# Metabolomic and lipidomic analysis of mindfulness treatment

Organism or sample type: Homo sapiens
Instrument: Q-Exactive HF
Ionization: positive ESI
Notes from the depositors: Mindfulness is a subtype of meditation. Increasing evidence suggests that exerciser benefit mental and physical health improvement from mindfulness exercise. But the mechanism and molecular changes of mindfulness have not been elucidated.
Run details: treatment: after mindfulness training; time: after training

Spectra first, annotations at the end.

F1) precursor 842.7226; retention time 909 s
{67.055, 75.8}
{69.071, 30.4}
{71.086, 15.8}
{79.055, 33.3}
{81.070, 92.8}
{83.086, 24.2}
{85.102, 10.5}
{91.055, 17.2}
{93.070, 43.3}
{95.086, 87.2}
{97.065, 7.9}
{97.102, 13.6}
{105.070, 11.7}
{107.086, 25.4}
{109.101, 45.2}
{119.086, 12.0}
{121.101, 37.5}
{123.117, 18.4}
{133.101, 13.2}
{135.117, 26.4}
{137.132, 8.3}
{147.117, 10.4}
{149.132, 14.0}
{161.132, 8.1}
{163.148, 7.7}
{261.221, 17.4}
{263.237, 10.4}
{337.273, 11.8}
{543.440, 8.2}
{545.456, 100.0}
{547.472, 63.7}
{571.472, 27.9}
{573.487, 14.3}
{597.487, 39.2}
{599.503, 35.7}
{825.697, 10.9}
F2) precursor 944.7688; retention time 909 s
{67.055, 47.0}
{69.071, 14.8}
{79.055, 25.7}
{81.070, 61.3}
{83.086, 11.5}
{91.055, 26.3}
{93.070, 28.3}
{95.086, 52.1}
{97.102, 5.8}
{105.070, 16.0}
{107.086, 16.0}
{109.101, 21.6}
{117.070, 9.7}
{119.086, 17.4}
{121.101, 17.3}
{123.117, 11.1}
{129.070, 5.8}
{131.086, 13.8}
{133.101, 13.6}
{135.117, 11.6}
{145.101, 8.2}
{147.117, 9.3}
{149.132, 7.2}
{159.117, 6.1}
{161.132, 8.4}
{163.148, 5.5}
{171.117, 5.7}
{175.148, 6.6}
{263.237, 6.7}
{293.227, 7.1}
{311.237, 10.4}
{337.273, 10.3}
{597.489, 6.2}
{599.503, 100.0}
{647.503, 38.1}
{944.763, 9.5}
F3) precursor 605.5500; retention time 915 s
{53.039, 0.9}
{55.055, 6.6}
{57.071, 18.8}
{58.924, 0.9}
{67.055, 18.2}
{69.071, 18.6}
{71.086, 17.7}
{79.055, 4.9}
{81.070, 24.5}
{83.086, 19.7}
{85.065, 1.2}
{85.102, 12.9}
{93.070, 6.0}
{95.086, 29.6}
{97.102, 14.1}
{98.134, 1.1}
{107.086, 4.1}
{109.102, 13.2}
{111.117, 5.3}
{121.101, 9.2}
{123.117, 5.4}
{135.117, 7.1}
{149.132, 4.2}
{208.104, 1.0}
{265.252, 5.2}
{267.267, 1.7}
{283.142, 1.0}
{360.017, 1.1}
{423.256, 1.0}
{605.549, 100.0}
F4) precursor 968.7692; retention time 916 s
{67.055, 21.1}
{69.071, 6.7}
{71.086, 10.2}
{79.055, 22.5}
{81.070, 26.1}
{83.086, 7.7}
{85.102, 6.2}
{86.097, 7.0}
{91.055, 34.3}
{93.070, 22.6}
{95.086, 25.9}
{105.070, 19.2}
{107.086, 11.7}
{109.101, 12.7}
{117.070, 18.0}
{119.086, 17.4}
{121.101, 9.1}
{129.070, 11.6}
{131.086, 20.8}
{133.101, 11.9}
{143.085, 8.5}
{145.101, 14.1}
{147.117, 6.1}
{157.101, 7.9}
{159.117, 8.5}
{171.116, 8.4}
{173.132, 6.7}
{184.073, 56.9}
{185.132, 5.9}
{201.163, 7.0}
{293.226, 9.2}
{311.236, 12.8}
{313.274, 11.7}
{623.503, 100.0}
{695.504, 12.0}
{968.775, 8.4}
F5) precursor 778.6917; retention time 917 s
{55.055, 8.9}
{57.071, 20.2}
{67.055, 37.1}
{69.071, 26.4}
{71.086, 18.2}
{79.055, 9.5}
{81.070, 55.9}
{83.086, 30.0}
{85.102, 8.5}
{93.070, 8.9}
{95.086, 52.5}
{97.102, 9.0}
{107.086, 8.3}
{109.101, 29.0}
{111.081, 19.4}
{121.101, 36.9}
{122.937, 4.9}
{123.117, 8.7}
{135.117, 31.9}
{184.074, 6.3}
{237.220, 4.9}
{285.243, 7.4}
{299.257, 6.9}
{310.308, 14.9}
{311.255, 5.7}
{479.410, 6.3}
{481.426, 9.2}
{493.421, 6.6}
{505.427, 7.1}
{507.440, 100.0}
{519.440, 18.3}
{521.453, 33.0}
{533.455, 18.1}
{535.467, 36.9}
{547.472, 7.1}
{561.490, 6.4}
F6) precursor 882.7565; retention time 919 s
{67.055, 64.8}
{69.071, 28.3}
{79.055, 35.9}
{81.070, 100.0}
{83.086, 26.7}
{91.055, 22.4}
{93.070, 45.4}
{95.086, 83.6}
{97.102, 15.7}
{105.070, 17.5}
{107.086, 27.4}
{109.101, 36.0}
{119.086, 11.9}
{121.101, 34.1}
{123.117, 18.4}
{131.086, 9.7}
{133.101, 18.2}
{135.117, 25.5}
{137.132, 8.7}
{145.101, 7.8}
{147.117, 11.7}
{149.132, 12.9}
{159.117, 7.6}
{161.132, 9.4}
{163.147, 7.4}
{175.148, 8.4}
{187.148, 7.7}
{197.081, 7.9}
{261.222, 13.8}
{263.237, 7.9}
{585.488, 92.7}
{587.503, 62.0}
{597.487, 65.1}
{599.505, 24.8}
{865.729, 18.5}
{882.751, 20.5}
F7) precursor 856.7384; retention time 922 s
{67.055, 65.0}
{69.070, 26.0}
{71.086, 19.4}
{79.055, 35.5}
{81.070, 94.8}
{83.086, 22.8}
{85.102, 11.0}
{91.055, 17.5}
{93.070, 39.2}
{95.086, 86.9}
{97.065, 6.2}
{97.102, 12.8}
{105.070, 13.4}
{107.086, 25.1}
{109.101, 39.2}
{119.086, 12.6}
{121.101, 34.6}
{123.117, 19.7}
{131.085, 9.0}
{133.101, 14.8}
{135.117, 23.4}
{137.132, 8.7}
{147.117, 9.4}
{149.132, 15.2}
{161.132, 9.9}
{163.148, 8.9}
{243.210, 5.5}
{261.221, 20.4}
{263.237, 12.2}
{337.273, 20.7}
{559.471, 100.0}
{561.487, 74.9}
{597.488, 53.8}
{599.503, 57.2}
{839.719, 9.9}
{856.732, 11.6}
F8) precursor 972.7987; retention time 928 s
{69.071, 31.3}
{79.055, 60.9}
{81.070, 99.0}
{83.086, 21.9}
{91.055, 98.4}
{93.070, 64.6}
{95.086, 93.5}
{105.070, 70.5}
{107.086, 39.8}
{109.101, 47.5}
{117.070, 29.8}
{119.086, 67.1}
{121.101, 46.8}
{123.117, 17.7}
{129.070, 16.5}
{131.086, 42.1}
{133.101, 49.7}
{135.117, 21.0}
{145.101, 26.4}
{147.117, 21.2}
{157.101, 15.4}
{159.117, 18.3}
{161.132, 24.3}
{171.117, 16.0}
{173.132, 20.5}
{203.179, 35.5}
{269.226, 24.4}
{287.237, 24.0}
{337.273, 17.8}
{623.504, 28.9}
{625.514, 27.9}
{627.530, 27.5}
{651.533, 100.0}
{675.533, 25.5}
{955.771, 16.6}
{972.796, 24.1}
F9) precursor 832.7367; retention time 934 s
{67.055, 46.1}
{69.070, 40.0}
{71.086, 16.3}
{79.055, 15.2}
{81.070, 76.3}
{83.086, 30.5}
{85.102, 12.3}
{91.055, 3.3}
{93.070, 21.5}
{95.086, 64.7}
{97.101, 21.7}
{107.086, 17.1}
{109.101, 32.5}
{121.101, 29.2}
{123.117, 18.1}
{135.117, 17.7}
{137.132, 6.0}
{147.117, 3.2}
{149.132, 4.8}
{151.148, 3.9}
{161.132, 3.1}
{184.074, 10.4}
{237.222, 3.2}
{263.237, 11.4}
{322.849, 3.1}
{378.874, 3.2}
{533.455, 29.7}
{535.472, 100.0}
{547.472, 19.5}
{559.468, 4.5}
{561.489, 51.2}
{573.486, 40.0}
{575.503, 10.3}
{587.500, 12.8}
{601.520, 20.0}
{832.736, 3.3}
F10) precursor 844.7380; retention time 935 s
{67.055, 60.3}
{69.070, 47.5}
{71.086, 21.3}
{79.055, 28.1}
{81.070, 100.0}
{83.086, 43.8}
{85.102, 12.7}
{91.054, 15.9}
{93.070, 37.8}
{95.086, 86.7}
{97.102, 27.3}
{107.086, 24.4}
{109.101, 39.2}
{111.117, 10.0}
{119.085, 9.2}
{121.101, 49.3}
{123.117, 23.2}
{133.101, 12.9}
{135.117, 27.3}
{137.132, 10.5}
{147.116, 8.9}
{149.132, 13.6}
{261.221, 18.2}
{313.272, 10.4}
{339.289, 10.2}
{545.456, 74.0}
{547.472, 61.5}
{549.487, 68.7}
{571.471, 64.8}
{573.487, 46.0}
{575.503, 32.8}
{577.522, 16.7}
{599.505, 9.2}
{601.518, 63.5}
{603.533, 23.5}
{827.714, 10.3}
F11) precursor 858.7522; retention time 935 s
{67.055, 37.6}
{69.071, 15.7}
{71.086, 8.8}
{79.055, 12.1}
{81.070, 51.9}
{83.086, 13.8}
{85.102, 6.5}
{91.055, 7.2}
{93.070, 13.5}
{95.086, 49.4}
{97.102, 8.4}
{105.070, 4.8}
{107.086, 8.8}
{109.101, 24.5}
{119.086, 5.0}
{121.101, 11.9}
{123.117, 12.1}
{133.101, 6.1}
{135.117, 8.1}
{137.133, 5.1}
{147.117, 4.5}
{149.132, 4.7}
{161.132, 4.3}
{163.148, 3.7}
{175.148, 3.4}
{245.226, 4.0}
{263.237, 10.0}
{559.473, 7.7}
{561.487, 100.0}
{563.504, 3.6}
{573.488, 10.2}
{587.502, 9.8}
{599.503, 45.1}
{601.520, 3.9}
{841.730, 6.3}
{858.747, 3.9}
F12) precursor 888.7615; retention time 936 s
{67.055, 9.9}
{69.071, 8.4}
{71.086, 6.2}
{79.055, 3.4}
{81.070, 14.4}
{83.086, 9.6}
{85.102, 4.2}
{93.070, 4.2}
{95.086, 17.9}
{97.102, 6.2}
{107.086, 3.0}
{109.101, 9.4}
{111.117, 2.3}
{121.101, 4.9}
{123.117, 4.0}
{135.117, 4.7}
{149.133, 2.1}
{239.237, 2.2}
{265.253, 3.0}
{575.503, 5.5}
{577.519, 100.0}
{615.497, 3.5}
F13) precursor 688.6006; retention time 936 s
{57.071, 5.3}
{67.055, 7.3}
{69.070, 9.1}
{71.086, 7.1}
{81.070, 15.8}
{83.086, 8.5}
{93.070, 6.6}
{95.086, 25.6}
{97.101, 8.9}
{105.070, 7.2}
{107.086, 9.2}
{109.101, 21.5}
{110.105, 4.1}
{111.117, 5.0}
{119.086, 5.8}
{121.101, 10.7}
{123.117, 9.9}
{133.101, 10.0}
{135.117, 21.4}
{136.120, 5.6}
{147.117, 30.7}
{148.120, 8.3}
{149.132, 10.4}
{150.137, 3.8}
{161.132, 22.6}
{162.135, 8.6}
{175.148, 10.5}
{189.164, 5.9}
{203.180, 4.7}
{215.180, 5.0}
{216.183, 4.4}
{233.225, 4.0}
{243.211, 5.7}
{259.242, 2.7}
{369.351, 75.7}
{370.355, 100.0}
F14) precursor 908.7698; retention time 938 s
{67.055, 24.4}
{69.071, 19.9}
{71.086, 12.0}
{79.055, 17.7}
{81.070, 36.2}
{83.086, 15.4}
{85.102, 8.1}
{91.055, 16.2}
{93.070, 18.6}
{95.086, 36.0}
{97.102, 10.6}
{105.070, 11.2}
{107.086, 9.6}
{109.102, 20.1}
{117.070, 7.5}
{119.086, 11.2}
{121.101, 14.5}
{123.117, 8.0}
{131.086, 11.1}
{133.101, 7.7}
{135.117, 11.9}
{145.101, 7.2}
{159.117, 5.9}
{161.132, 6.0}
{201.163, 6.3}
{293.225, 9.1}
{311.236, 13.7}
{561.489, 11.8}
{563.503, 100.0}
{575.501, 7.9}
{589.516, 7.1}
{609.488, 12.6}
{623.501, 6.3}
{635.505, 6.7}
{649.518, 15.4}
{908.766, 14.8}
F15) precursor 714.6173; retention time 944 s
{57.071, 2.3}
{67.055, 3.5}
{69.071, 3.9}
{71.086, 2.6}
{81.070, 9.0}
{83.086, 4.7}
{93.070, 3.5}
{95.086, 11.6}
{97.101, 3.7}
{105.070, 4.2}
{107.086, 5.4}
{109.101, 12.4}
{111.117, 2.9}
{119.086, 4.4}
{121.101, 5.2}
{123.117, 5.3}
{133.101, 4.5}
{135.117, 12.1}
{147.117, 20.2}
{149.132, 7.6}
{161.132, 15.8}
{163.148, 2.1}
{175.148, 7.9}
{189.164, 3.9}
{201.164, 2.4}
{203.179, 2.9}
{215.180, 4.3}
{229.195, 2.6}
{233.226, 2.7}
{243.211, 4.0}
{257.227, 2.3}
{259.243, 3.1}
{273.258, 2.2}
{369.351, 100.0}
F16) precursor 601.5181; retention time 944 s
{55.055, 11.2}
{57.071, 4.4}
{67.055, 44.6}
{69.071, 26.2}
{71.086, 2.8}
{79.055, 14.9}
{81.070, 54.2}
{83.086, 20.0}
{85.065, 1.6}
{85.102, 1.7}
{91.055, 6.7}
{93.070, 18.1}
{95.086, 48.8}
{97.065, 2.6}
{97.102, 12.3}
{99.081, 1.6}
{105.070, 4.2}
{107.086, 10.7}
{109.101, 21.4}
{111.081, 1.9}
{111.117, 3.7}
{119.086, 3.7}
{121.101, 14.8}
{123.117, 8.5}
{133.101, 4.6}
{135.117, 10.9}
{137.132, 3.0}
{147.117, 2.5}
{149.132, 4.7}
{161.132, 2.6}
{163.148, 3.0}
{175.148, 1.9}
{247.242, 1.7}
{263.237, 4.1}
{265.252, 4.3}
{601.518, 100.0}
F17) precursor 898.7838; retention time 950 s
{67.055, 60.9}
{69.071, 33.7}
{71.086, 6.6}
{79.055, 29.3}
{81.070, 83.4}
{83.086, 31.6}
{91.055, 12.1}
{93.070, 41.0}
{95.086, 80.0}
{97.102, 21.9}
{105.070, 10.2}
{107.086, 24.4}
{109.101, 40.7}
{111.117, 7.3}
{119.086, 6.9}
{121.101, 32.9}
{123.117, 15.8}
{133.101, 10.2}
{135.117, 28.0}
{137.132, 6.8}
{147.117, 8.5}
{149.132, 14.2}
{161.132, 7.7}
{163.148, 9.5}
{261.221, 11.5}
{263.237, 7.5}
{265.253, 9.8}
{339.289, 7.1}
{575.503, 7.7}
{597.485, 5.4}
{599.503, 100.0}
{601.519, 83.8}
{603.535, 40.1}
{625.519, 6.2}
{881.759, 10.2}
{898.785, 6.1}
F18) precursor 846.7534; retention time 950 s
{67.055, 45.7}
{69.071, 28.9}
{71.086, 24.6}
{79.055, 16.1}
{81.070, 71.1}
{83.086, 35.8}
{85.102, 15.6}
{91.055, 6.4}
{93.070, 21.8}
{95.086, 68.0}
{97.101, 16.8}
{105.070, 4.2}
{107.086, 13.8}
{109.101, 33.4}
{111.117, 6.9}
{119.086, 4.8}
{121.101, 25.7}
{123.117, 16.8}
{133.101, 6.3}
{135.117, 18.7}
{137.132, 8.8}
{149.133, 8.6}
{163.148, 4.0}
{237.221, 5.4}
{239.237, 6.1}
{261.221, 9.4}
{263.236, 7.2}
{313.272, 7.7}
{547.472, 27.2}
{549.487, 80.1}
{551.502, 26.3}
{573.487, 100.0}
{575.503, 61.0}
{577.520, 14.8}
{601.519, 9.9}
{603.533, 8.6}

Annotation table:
F1 (842.7226): Level 3: TG 50:5 | C53H92O6 | [M+NH4]+.
F2 (944.7688): Peaks explained: 647.503 C43H67O4+, 599.503 C39H67O4+, 95.086 C7H11+, 93.070 C7H9+, 81.070 C6H9+, 67.055 C5H7+. triacylglycerol; TG 58:10; C61H98O6; [M+NH4]+.
F3 (605.5500): Main product ions: 95.086 C7H11+, 83.086 C6H11+, 81.070 C6H9+, 57.071 C4H9+. C39H73O4+; most likely C39H74O5 as [M+H-H2O]+. No structure assigned. Likely class: Glycerolipids. Confidence 0.96.
F4 (968.7692): Assigned ions: 623.503 C41H67O4+, 95.086 C7H11+, 91.055 C7H7+, 81.070 C6H9+. triacylglycerol; TG 60:12; C63H98O6; [M+NH4]+.
F5 (778.6917): Main product ions: 507.440 C32H59O4+, 135.117 C10H15+, 121.101 C9H13+, 95.086 C7H11+, 81.070 C6H9+, 67.055 C5H7+. Lipid: TG 45:2 (C48H88O6, [M+NH4]+).
F6 (882.7565): triacylglycerol; TG 53:6; C56H96O6; [M+NH4]+.
F7 (856.7384): [M+NH4]+ of TG 51:5, C54H94O6 (rule-based lipid annotation).
F8 (972.7987): triacylglycerol; TG 60:10; C63H102O6; [M+NH4]+.
F9 (832.7367): Lipid: TG 49:3 (C52H94O6, [M+NH4]+).
F10 (844.7380): Level 3: TG 50:4 | C53H94O6 | [M+NH4]+.
F11 (858.7522): triacylglycerol; TG 51:4; C54H96O6; [M+NH4]+.
F12 (888.7615): Fragment formulas: 577.519 C37H69O4+, 95.086 C7H11+, 81.070 C6H9+, 67.055 C5H7+. C55H102NO7+; most likely C55H98O7 as [M+NH4]+. No structure assigned. Likely class: Glycerolipids. Confidence 0.93.
F13 (688.6006): Lipid: CE 20:5 (C47H74O2, [M+NH4]+).
F14 (908.7698): [M+NH4]+ of TG 55:7, C58H98O6 (rule-based lipid annotation).
F15 (714.6173): Lipid: CE 22:6 (C49H76O2, [M+NH4]+). The chain is known only by its carbons and double bonds.
F16 (601.5181): Composition C39H69O4+; not identified further. Likely class: Glycerolipids.
F17 (898.7838): [M+NH4]+ of TG 54:5, C57H100O6 (rule-based lipid annotation).
F18 (846.7534): Peaks explained: 573.487 C37H65O4+, 549.487 C35H65O4+, 95.086 C7H11+, 81.070 C6H9+. triacylglycerol; TG 50:3; C53H96O6; [M+NH4]+.
